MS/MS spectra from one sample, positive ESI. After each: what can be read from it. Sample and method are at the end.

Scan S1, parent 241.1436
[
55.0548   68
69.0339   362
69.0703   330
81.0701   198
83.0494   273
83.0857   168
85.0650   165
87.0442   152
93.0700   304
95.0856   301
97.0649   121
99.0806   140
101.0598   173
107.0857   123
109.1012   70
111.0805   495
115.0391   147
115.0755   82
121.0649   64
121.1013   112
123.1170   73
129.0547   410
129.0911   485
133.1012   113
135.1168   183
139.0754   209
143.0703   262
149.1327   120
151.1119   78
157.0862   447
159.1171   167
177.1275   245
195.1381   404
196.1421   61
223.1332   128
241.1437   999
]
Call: C13H21O4+; most likely C13H20O4 as [M+H]+. No structure assigned. Estimated probability 0.90. RT 158 s.

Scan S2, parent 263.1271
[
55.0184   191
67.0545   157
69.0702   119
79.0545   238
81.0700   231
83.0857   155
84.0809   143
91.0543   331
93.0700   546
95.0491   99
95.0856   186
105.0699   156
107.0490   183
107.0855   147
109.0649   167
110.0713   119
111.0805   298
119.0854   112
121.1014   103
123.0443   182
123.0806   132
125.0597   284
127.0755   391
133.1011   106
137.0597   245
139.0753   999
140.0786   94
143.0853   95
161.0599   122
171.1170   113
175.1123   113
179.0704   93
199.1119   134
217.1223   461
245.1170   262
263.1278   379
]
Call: Level 4: C15H19O4+. RT 175 s.

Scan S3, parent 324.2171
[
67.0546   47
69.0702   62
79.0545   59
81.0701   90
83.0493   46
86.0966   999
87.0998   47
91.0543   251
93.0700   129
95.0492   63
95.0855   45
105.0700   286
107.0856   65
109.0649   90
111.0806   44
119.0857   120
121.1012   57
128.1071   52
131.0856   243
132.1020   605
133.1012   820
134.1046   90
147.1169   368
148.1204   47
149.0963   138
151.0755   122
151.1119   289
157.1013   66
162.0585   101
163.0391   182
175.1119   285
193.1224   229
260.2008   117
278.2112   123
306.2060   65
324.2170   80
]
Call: JA-L-Ile, CCC=CCC1C(=O)CCC1CC(=O)NC(C(=O)O)C(C)CC or a close isomer (C18H29NO4, [M+H]+). Class: Carboxylic acids and derivatives. Estimated probability 0.92. RT 168 s.
Candidates for C18H29NO4 [M+H]+, with the chance of each: JA-L-Ile, CCC=CCC1C(=O)CCC1CC(=O)NC(C(=O)O)C(C)CC, p=92%; CCC=CCC1C(=O)CCC1CC(=O)NC(CC(C)C)C(=O)O, p=3%; none of these, p=5%

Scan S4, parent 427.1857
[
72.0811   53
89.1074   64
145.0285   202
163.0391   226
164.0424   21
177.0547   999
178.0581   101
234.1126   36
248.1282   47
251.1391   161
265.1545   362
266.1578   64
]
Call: C23H27N2O6+; most likely C23H26N2O6 as [M+H]+. No structure assigned. Class: Phenols. Estimated probability 1.00. RT 176 s.
Candidates for C23H26N2O6 [M+H]+, with the chance of each: COc1cc(C=CC(=O)NCCCCNC(=O)C=Cc2ccc(O)c(O)c2)ccc1O (in silico), p=20%; none of these, p=80%

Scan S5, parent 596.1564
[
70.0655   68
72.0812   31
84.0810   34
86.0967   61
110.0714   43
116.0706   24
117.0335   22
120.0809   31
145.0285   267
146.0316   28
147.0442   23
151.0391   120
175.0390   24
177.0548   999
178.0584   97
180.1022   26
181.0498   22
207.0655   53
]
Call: Ion formula C26H30NO15+; adduct and structure open. Estimated probability 0.96. RT 172 s.

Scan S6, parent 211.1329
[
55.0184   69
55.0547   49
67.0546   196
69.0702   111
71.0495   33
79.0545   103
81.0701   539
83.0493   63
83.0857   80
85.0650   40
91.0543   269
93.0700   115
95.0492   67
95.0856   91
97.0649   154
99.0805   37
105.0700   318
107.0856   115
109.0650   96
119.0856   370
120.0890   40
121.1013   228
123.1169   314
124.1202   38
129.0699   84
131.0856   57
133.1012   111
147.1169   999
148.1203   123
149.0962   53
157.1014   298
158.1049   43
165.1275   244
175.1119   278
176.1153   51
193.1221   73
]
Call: Ion formula C12H19O3+; adduct and structure open. Possibly formed in the source. Estimated probability 1.00. RT 170 s.

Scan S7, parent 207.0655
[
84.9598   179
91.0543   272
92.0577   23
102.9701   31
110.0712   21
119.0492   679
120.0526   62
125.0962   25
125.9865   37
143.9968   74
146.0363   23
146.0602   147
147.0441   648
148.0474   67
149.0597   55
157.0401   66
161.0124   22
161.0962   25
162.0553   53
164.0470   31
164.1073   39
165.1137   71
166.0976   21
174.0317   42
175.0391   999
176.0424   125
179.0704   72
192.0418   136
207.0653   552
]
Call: Ion formula C11H11O4+; adduct and structure open. Class: Cinnamic acids and derivatives. Estimated probability 1.00. RT 165 s.

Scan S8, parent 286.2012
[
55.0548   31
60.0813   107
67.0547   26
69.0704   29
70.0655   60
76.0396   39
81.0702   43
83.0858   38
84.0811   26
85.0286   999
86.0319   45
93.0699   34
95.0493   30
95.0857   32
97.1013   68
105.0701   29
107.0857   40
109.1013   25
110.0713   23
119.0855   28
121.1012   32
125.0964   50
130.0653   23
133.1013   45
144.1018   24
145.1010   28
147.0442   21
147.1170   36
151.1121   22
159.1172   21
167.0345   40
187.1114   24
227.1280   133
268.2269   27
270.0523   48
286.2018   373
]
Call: Lipid: CAR 8:1 (C15H27NO4, [M+H]+). RT 174 s.

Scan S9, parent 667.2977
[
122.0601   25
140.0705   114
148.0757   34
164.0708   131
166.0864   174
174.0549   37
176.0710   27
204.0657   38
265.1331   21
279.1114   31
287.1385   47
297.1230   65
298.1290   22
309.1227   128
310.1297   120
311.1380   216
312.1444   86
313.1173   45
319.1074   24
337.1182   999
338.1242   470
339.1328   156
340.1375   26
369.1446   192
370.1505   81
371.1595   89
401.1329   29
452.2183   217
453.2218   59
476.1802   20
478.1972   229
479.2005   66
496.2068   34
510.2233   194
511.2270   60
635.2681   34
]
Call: C34H43N4O10+; most likely C34H42N4O10 as [M+H]+. No structure assigned. Class: Tetrapyrroles and derivatives. Estimated probability 0.94. RT 165 s.
Candidates for C34H42N4O10 [M+H]+, with the chance of each: COC(=O)C1C(=O)c2c([nH]c(CC3NC(=O)C(C)=C3CCO)c2C)C1c1[nH]c(CC2NC(=O)C(C(O)CO)=C2C)c(C)c1CCC(=O)O (in silico), p=16%; none of these, p=84%

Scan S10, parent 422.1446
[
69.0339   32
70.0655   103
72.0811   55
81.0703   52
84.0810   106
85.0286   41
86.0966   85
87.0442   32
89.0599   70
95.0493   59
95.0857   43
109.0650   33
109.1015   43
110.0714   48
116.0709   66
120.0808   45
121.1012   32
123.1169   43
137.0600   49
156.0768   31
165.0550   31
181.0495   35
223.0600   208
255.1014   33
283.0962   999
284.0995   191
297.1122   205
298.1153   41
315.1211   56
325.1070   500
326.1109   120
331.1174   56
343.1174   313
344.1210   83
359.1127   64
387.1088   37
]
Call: C20H24NO9+; most likely C20H20O9 as [M+NH4]+. No structure assigned. Estimated probability 0.97. RT 167 s.

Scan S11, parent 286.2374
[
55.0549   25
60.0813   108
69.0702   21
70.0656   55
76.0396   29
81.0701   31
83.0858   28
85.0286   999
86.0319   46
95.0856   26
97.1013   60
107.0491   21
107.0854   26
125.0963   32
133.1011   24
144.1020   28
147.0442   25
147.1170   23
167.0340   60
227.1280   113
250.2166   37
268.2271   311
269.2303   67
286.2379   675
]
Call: Best ion formula, uncertain: C16H32NO3+. Estimated probability 0.69. RT 171 s.

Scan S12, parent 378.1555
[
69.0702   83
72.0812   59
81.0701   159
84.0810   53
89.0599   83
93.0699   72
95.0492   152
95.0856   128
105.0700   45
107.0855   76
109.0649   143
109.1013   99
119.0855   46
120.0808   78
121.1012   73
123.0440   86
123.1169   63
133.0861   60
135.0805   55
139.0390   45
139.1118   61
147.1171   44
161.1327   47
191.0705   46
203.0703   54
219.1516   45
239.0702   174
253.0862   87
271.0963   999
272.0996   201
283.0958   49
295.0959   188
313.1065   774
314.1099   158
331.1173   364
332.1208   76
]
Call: C19H24NO7+; most likely C19H20O7 as [M+NH4]+. No structure assigned. Estimated probability 0.95. RT 164 s.

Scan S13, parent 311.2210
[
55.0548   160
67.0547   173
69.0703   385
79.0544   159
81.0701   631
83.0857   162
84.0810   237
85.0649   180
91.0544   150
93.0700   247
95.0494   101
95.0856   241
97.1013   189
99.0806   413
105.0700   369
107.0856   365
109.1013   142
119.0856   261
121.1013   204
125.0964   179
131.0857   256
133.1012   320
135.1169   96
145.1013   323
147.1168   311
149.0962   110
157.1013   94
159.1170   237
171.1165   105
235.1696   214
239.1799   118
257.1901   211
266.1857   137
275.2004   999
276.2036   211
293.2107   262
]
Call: [M+H-H2O]+ of FA 18:2;O3, C18H32O5; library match, given at the level the spectrum supports. Class: fatty acid. RT 171 s.

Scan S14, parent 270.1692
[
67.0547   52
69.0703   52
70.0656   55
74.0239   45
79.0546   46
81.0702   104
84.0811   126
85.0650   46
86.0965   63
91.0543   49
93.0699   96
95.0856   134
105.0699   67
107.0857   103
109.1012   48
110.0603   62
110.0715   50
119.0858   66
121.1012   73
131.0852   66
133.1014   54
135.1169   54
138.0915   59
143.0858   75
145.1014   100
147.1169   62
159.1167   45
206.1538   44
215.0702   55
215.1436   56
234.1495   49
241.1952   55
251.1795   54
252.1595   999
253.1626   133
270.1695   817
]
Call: Ion formula C14H24NO4+; adduct and structure open. Estimated probability 0.99. RT 157 s.

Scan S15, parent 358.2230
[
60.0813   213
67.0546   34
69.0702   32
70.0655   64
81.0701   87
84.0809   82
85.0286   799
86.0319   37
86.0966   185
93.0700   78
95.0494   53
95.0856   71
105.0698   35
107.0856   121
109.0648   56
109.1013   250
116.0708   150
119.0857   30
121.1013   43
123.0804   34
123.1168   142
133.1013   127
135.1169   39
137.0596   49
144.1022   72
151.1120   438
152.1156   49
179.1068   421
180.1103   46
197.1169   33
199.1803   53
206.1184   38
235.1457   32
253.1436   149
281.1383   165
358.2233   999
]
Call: CAR 11:2;O2, C18H31NO6, [M+H]+; acylcarnitine by its class-specific fragments. RT 163 s.

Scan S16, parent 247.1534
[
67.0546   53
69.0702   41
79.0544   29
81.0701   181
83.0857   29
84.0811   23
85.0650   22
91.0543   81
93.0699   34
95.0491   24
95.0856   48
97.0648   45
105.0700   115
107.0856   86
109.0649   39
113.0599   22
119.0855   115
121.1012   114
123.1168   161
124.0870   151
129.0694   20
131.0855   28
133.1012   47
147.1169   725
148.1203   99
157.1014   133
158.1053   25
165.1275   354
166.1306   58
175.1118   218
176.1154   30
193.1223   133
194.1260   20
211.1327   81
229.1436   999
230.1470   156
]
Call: C12H23O5+; most likely C12H22O5 as [M+H]+. No structure assigned. Estimated probability 0.99. RT 170 s.
Candidates for C12H22O5 [M+H]+, with the chance of each: 3-hydroxydodecanedioic acid, O=C(O)CCCCCCCCC(O)CC(=O)O, p=30%; 6-hydroxydodecanedioic acid, O=C(O)CCCCCC(O)CCCCC(=O)O, p=8%; 5-hydroxydodecanedioic acid, O=C(O)CCCCCCC(O)CCCC(=O)O, p=5%; none of these, p=57%

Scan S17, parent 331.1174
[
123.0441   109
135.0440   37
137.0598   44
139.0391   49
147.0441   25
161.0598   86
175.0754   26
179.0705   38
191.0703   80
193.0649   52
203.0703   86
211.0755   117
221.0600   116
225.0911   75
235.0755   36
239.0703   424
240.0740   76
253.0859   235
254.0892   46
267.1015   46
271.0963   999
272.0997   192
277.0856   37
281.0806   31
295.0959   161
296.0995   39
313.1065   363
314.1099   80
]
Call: Ion formula C18H19O6+; adduct and structure open. Estimated probability 0.99. RT 163 s.

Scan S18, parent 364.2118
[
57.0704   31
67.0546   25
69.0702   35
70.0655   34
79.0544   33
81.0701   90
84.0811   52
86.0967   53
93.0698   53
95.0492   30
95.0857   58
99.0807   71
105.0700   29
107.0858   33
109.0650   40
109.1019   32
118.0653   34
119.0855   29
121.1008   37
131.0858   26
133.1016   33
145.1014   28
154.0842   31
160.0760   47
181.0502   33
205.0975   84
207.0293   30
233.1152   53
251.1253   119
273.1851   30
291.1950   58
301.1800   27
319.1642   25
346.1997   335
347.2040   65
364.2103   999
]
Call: C18H31NNaO5+; most likely C18H31NO5 as [M+Na]+. No structure assigned. Estimated probability 0.96. RT 169 s.

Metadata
Species: Mus musculus
MS platform: Q Exactive
Study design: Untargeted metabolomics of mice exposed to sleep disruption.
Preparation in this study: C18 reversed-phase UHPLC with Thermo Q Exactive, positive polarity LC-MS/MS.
Treatment: sleep disruption (group not specified)
Method: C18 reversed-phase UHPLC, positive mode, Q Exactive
Strain: C57BL/6N
Title: ONR MouseStudy
